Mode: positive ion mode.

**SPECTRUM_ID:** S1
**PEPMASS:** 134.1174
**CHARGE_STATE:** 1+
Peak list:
56.0499 / 3% "C3H6N+" | 58.0655 / 7% "C3H8N+" | 59.0495 / 2% "C3H7O+"
70.0653 / 4% "C4H8N+" | 81.0700 / 2% "C6H9+" | 98.0964 / 100% "C6H12N+"
99.0997 / 4% | 102.0913 / 3% | 107.0490 / 4%
116.1069 / 33% "C6H14NO+" | 134.1174 / 56% "precursor"
Call: Level 2: Diisopropanolamine | C6H15NO2 | [M+H]+ | CC(O)CNCC(C)O Isomers are not excluded. Elutes at 19 s.

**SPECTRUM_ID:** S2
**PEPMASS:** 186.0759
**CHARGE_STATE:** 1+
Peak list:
60.0449 / 2% | 68.0497 / 4% | 69.0337 / 3%
70.0654 / 13% "C4H8N+" | 71.0493 / 8% "C4H7O+" | 84.0444 / 15% "C4H6NO+"
84.9599 / 2% | 96.0444 / 3% | 96.0807 / 2%
98.0600 / 6% "C5H8NO+" | 112.0757 / 12% "C6H10NO+" | 114.0549 / 20% "C5H8NO2+"
114.0912 / 5% "C6H12NO+" | 115.0390 / 4% "C5H7O3+" | 126.0548 / 25% "C6H8NO2+"
138.0547 / 9% "C7H8NO2+" | 140.0704 / 25% "C7H10NO2+" | 140.1066 / 3%
142.0862 / 12% "C7H12NO2+" | 144.0654 / 11% "C6H10NO3+" | 158.0811 / 89% "C7H12NO3+"
159.0846 / 4% | 168.0652 / 3% | 168.1009 / 3%
186.0758 / 100% "precursor"
Call: Ion formula C8H12NO4+; adduct and structure open. (p = 1.00). Elutes at 20 s.

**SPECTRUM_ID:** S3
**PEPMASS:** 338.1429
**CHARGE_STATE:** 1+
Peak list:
124.0369 / 1% "C4H7NNaO2+" | 151.0476 / 1% "C5H8N2NaO2+" | 152.0318 / 1% "C5H7NNaO3+"
164.9307 / 2% | 168.0742 / 4% "C5H11N3NaO2+" | 178.0583 / 1% "C6H9N3NaO2+"
192.0743 / 2% "C7H11N3NaO2+" | 193.0583 / 8% "C7H10N2NaO3+" | 210.0850 / 1% "C7H13N3NaO3+"
211.0702 / 1% | 218.0893 / 1% | 244.8701 / 1%
262.0778 / 1% | 277.1248 / 1% | 278.1224 / 1% "C10H17N5NaO3+"
279.1046 / 1% | 293.1215 / 10% "C11H18N4NaO4+" | 294.1262 / 1%
320.1326 / 3% "C12H19N5NaO4+" | 321.1161 / 11% "C12H18N4NaO5+" | 322.1196 / 1%
338.1430 / 100% "precursor"
Call: C12H21N5NaO5+; most likely C12H21N5O5 as [M+Na]+. No structure assigned. (p = 0.99). Elutes at 20 s.
Candidates for C12H21N5O5 [M+Na]+, with the chance of each: N2-Acetyl-glutaminyl-glutamamide, CC(=O)NC(CCC(N)=O)C(=O)NC(CCC(N)=O)C(N)=O 54%; something else 46%

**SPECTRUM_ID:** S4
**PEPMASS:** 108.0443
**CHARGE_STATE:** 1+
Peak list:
53.0391 / 28% "C4H5+" | 55.0182 / 7% "C3H3O+" | 56.9653 / 2%
68.0134 / 11% "C3H2NO+" | 79.0179 / 1% | 79.0545 / 1%
80.0496 / 42% "C5H6N+" | 81.0336 / 16% "C5H5O+" | 108.0443 / 100% "precursor"
Call: Tentative composition C6H6NO+. (p = 0.86). Elutes at 26 s.

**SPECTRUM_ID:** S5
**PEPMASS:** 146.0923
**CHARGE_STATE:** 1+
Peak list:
60.0560 / 2% | 83.0604 / 9% "C4H7N2+" | 84.0444 / 100% "C4H6NO+"
85.0477 / 3% | 86.0601 / 6% "C4H8NO+" | 87.0441 / 10% "C4H7O2+"
101.0605 / 4% | 101.0709 / 23% "C4H9N2O+" | 104.0705 / 3%
122.0190 / 2% | 128.0817 / 24% "C5H10N3O+" | 129.0657 / 37% "C5H9N2O2+"
146.0923 / 16% "precursor"
Call: Ion formula C5H12N3O2+; adduct and structure open. (p = 1.00). Elutes at 26 s.

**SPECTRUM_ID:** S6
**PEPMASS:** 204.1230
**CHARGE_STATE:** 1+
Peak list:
60.0812 / 17% "C3H10N+ protonated trimethylamine" | 85.0284 / 100% "C4H5O2+ acylcarnitine marker" | 86.0317 / 2%
126.0548 / 3% | 144.1019 / 3% "C7H14NO2+" | 145.0495 / 16% "C6H9O4+"
204.1230 / 39% "precursor"
Call: Putatively Acetylcarnitine (C9H18NO4, [M]+): CC(=O)OC(CC(=O)O)C[N+](C)(C)C Shorthand CAR 2:0. Elutes at 26 s.

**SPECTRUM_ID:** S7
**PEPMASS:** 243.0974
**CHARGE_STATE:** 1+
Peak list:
62.0605 / 9% "C2H8NO+" | 70.0654 / 4% "C4H8N+" | 82.0652 / 9% "C5H8N+"
86.0964 / 6% "C5H12N+" | 88.0759 / 3% | 110.0600 / 100% "C6H8NO+"
111.0633 / 4% | 128.0706 / 40% "C6H10NO2+" | 138.0549 / 14% "C7H8NO2+"
154.0499 / 3% | 181.0971 / 10% "C9H13N2O2+" | 199.1073 / 6% "C9H15N2O3+"
209.0918 / 3% | 226.0694 / 2% | 243.0980 / 5% "precursor"
Call: Ion formula C10H15N2O5+; adduct and structure open. (p = 0.99). Elutes at 27 s.

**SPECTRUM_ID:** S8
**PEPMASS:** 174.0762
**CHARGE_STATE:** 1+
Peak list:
69.0337 / 12% "C4H5O+" | 70.0655 / 6% "C4H8N+" | 84.0444 / 8% "C4H6NO+"
84.9599 / 8% | 86.0601 / 82% "C4H8NO+" | 92.9002 / 4%
98.0965 / 7% | 114.0549 / 100% "C5H8NO2+" | 115.0389 / 21% "C5H7O3+"
115.0582 / 3% | 116.1069 / 4% | 127.0864 / 4%
132.0654 / 19% "C5H10NO3+" | 133.9270 / 5% | 149.9407 / 3%
151.9378 / 15% | 156.1382 / 5% | 174.0763 / 5% "precursor"
Call: C7H12NO4+; most likely C7H11NO4 as [M+H]+. No structure assigned. (p = 0.92). Elutes at 28 s.

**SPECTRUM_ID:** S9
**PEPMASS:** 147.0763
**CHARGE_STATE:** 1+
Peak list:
55.0547 / 6% "C4H7+" | 56.0500 / 4% | 57.0338 / 5% "C3H5O+"
69.0337 / 48% "C4H5O+" | 71.0493 / 4% "C4H7O+" | 83.0493 / 24%
84.0444 / 100% "C4H6NO+" | 84.0809 / 8% | 85.0284 / 29% "C4H5O2+"
85.0477 / 5% | 86.0601 / 67% "C4H8NO+" | 87.0440 / 18% "C4H7O2+"
87.0638 / 4% | 88.0395 / 12% "C3H6NO2+" | 88.9525 / 41%
88.9685 / 15% | 97.0076 / 49% | 99.0441 / 4%
101.0710 / 5% "C4H9N2O+" | 102.0549 / 20% "C4H8NO2+" | 103.0389 / 21% "C4H7O3+"
105.9542 / 4% | 106.9633 / 4% | 106.9784 / 4%
111.0442 / 6% | 113.0180 / 4% | 120.0236 / 20%
123.9643 / 24% | 124.0149 / 29% | 128.0816 / 13%
128.9504 / 40% | 129.0201 / 4% | 129.0658 / 16% "C5H9N2O2+"
130.0081 / 21% | 130.0288 / 76% | 130.0495 / 31% "C5H8NO3+"
Call: Ion formula C5H11N2O3+; adduct and structure open. (p = 1.00). Elutes at 30 s.
Candidates for C5H10N2O3 [M+H]+, with the chance of each: Glutamine, NC(=O)CCC(N)C(=O)O 8%; 4-Ureido-butyric acid, NC(=O)NCCCC(=O)O 3%; something else 89%

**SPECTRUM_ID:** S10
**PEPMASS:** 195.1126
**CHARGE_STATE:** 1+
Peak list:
58.0655 / 6% "C3H8N+" | 70.0653 / 8% "C4H8N+" | 80.9477 / 1%
82.9448 / 1% | 96.0443 / 2% "C5H6NO+" | 97.0759 / 3% "C5H9N2+"
98.0600 / 9% "C5H8NO+" | 101.0594 / 1% | 107.0492 / 1%
109.9583 / 2% | 113.9635 / 2% | 122.0959 / 1% "C8H12N+"
125.0708 / 14% "C6H9N2O+" | 131.9737 / 1% | 135.0439 / 18% "C8H7O2+"
136.0366 / 2% | 136.0471 / 3% | 153.0652 / 2% "C7H9N2O2+"
154.9417 / 1% | 166.1336 / 4% | 167.1178 / 32% "C9H15N2O+"
168.1210 / 1% | 172.9535 / 4% | 190.9617 / 2%
195.1123 / 100% "precursor"
Call: Ion formula C10H15N2O2+; adduct and structure open. (p = 0.99). Elutes at 33 s.
Candidates for C10H14N2O2 [M+H]+, with the chance of each: O=C1C2CCCN2C(=O)C2CCCN12 28%; C=CCC1NC(=O)C2CCCN2C1=O 10%; something else 62%

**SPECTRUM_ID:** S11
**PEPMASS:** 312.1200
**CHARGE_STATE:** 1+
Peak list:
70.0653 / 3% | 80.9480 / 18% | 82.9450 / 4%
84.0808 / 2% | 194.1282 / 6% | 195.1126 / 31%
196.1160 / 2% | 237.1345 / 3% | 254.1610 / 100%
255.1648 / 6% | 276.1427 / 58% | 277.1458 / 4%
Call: Not annotated. Elutes at 39 s.

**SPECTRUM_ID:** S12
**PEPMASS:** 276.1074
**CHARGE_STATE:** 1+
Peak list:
84.0444 / 5% "C4H6NO+" | 96.0445 / 5% "C5H6NO+" | 98.0600 / 7% "C5H8NO+"
109.0283 / 2% | 126.0549 / 20% "C6H8NO2+" | 138.0549 / 100% "C7H8NO2+"
139.0580 / 4% | 144.0655 / 21% "C6H10NO3+" | 168.0656 / 16% "C8H10NO3+"
186.0762 / 9% "C8H12NO4+" | 276.1085 / 3% "precursor"
Call: Ion formula C11H18NO7+; adduct and structure open. (p = 1.00). Elutes at 49 s.

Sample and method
Source given for the study: food fermentation metagenome
Instrument: Q Exactive
Preparation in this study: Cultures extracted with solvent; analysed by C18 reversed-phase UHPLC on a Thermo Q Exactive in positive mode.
Method: C18 RP-UHPLC positive, Q Exactive
Study: cheese cultures - Jan 2018
MassIVE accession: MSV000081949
